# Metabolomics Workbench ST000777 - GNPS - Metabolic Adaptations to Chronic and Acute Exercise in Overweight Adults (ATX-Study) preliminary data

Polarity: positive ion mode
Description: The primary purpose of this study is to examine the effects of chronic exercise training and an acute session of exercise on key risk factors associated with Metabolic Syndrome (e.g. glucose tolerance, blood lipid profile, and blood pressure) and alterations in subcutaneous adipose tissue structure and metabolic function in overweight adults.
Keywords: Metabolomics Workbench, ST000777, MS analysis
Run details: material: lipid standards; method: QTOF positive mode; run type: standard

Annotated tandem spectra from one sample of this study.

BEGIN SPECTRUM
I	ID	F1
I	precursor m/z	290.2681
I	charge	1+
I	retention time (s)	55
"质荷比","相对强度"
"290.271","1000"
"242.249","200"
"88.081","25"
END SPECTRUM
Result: Ion formula C16H36NO3+; adduct and structure open. Class: Organonitrogen compounds. Estimated probability 0.96.
Possible structures for C16H36NO3 [M]+ (probability): dodecyl-hydroxy-bis(2-hydroxyethyl)azanium, CCCCCCCCCCCC[N+](O)(CCO)CCO 0.12; CCCCCCCCCCCC[N+](CO)(CO)CCO (in silico) 0.03; something else 0.85
Annotated peaks: m/z 242.249 C15H32NO+ loss of CH4O2; m/z 290.271 C16H36NO3+ (precursor)

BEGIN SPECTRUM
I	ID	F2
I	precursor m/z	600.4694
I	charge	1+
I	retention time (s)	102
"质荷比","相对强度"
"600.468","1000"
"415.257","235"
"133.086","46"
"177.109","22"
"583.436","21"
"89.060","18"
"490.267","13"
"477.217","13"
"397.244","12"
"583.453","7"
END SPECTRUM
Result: Polidocanol, CCCCCCCCCCCCOCCOCCOCCOCCOCCOCCOCCOCCOCCO or a close isomer (C30H62O10, [M+NH4]+). Estimated probability 0.95.
Possible structures for C30H62O10 [M+NH4]+ (probability): Polidocanol, CCCCCCCCCCCCOCCOCCOCCOCCOCCOCCOCCOCCOCCO 0.42; something else 0.58
Annotated peaks: m/z 89.060 C4H9O2+; m/z 133.086 C6H13O3+; m/z 415.257 C18H39O10+; m/z 600.468 C30H66NO10+ (precursor)

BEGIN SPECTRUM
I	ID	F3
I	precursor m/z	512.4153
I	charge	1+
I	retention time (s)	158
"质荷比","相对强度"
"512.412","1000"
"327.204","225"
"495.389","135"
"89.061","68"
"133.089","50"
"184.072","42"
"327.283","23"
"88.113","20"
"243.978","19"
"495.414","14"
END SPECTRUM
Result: Ion formula C26H58NO8+; adduct and structure open. Estimated probability 0.99.
Annotated peaks: m/z 89.061 C4H9O2+; m/z 327.204 C14H31O8+; m/z 495.389 C26H55O8+ loss of NH3; m/z 512.412 C26H58NO8+ (precursor)

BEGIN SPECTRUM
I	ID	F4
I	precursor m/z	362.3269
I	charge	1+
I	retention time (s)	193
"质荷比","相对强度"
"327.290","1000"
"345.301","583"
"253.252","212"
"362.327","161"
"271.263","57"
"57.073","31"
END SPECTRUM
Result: Ion formula C20H44NO4+; adduct and structure open. Class: Glycerolipids. Estimated probability 1.00.
Annotated peaks: m/z 253.252 C17H33O+; m/z 271.263 C17H35O2+ loss of C3H9NO2; m/z 327.290 C20H39O3+ loss of H2O + NH3; m/z 345.301 C20H41O4+ loss of NH3; m/z 362.327 C20H44NO4+ (precursor)

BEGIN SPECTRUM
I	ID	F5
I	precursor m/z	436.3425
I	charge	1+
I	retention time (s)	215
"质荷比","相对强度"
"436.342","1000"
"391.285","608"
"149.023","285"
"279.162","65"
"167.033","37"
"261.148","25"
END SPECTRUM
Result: Ion C26H46NO4+, likely [M+NH4]+ of C26H42O4; structure open. Estimated probability 0.94.
Annotated peaks: m/z 149.023 C8H5O3+; m/z 167.033 C8H7O4+; m/z 279.162 C16H23O4+; m/z 391.285 C24H39O4+ loss of C2H7N; m/z 436.342 C26H46NO4+ (precursor)

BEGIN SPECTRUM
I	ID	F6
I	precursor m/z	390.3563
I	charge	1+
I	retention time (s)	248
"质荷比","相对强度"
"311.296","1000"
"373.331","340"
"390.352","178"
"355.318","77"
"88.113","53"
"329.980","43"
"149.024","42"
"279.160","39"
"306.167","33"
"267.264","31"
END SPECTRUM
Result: Ion formula C22H48NO4+; adduct and structure open. Estimated probability 1.00.
Annotated peaks: m/z 311.296 C20H39O2+ loss of C2H9NO2; m/z 355.318 C22H43O3+ loss of H2O + NH3; m/z 373.331 C22H45O4+ loss of NH3

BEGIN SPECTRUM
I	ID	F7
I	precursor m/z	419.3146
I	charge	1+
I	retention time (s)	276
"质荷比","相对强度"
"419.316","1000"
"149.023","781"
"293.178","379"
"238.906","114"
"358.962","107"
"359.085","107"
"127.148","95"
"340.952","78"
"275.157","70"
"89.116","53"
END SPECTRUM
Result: Ion formula C26H43O4+; adduct and structure open. Estimated probability 0.98.
Possible structures for C26H42O4 [M+H]+ (probability): bis(2,6-dimethylheptan-2-yl) benzene-1,2-dicarboxylate, CC(C)CCCC(C)(C)OC(=O)c1ccccc1C(=O)OC(C)(C)CCCC(C)C 0.06; bis(3,4,4-trimethylhexyl) benzene-1,2-dicarboxylate, CCC(C)(C)C(C)CCOC(=O)c1ccccc1C(=O)OCCC(C)C(C)(C)CC 0.05; bis(4,6-dimethylheptan-2-yl) benzene-1,2-dicarboxylate, CC(C)CC(C)CC(C)OC(=O)c1ccccc1C(=O)OC(C)CC(C)CC(C)C 0.03; Di(2-nonyl) phthalate, CCCCCCCC(C)OC(=O)c1ccccc1C(=O)OC(C)CCCCCCC 0.03; Di(2,6-dimethyl-4-heptyl) phthalate, CC(C)CC(CC(C)C)OC(=O)c1ccccc1C(=O)OC(CC(C)C)CC(C)C 0.03; something else 0.80
Annotated peaks: m/z 127.148 C9H19+; m/z 149.023 C8H5O3+; m/z 419.316 C26H43O4+ (precursor)

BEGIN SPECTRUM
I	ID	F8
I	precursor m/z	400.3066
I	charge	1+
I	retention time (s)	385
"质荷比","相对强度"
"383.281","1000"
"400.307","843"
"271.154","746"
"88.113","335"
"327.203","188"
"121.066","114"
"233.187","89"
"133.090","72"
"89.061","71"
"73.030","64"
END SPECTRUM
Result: Ion formula C22H42NO5+; adduct and structure open. Estimated probability 0.99.
Annotated peaks: m/z 271.154 C14H23O5+; m/z 383.281 C22H39O5+ loss of NH3; m/z 400.307 C22H42NO5+ (precursor)

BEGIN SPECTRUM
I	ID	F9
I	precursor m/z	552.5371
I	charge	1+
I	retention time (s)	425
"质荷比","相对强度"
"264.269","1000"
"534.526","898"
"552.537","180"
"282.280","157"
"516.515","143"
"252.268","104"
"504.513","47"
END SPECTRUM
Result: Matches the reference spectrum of Cer 18:1;O2/17:0: C35H69NO3, ion [M+H]+.
Annotated peaks: m/z 252.268 C17H34N+; m/z 264.269 C18H34N+; m/z 282.280 C18H36NO+; m/z 504.513 C34H66NO+ loss of CH4O2; m/z 516.515 C35H66NO+ loss of 2 H2O; m/z 534.526 C35H68NO2+ loss of H2O; m/z 552.537 C35H70NO3+ (precursor)

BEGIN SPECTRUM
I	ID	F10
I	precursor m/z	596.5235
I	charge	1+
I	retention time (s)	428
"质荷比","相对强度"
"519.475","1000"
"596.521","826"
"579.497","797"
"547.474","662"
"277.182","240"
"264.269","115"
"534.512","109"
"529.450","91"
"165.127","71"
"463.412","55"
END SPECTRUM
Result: Tentative composition C36H70NO5+. Estimated probability 0.62.
Annotated peaks: m/z 165.127 C11H17O+; m/z 264.269 C18H34N+; m/z 463.412 C30H55O3+; m/z 519.475 C34H63O3+ loss of C2H7NO2; m/z 547.474 C35H63O4+ loss of CH7NO; m/z 579.497 C36H67O5+ loss of NH3; m/z 596.521 C36H70NO5+ (precursor)

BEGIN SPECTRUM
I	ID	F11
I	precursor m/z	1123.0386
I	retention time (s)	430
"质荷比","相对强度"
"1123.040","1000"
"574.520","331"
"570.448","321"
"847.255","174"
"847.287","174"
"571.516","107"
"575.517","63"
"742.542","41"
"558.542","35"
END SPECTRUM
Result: Unknown.

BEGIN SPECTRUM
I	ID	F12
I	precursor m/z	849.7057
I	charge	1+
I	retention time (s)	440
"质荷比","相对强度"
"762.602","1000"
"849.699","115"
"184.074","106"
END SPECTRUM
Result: Ion formula C47H98N2O8P+; adduct and structure open. Estimated probability 0.96.
Annotated peaks: m/z 184.074 C5H15NO4P+; m/z 762.602 C42H85NO8P+ loss of C5H13N; m/z 849.699 C47H98N2O8P+ (precursor)

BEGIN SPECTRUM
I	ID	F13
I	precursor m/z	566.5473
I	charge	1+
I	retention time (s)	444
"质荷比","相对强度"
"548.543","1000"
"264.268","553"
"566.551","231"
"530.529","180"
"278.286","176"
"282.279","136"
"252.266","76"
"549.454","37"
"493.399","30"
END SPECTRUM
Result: Level 3: Cer 36:1;O2 | C36H71NO3 | [M+H]+.
Annotated peaks: m/z 264.268 C18H34N+; m/z 278.286 C19H36N+; m/z 282.279 C18H36NO+; m/z 530.529 C36H68NO+ loss of 2 H2O; m/z 548.543 C36H70NO2+ loss of H2O; m/z 566.551 C36H72NO3+ (precursor)

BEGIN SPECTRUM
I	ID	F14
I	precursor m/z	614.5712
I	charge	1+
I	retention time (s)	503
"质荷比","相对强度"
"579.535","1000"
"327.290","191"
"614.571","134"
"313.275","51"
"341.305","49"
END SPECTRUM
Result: Tentative composition C37H76NO5+.
Annotated peaks: m/z 313.275 C19H37O3+; m/z 327.290 C20H39O3+; m/z 341.305 C21H41O3+; m/z 579.535 C37H71O4+ loss of H2O + NH3; m/z 614.571 C37H76NO5+ (precursor)
